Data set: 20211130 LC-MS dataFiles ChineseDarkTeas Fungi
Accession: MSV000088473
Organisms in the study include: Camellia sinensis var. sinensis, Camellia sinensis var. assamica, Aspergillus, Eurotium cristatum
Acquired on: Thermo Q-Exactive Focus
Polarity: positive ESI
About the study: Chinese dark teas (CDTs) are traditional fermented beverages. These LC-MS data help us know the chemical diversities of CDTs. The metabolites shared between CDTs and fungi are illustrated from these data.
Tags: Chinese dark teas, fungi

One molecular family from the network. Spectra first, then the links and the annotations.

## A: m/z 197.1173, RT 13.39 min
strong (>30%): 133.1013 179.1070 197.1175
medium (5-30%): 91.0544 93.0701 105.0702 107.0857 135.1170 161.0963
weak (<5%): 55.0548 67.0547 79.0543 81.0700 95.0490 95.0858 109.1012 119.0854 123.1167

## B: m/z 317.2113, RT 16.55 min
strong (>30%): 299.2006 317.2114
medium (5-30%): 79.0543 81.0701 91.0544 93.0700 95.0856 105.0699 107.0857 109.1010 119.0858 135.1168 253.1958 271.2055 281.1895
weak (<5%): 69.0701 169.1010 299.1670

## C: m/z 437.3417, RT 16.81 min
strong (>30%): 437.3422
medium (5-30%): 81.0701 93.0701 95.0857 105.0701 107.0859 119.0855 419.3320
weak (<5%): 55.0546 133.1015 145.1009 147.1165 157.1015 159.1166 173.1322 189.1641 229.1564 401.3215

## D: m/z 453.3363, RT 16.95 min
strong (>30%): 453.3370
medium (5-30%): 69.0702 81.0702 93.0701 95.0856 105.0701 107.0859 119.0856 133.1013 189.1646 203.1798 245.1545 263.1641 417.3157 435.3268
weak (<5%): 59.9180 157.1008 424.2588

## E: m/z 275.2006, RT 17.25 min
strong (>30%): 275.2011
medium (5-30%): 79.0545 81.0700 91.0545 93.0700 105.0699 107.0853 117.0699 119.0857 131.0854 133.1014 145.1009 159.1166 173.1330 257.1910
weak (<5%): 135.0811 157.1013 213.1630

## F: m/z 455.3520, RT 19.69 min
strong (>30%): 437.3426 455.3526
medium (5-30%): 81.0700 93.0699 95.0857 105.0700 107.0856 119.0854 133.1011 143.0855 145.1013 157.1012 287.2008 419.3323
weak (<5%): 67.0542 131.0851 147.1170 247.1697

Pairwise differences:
B - A: 120.0940 (+C9H12)
F - A: 258.2347 (+C19H30)
F - C: 18.0103 (+H2O)
D - C: 15.9946 (+O)
C - E: 162.1411 (+C12H18)

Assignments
A: Level 2: Loliolide | C11H16O3 | [M+H]+ | CC1(C)CC(O)CC2(C)OC(=O)C=C12
B: Ion formula C20H29O3+; adduct and structure open.
F: Main product ions: 437.3426 C30H45O2+, 419.3323 C30H43O+, 107.0856 C8H11+. Ion formula C30H47O3+; adduct and structure open. Estimated probability 1.00.
C: Ion formula C30H45O2+; adduct and structure open. Estimated probability 1.00.
D: Ion formula C30H45O3+; adduct and structure open.
E: Ion formula C18H27O2+; adduct and structure open. Estimated probability 1.00.
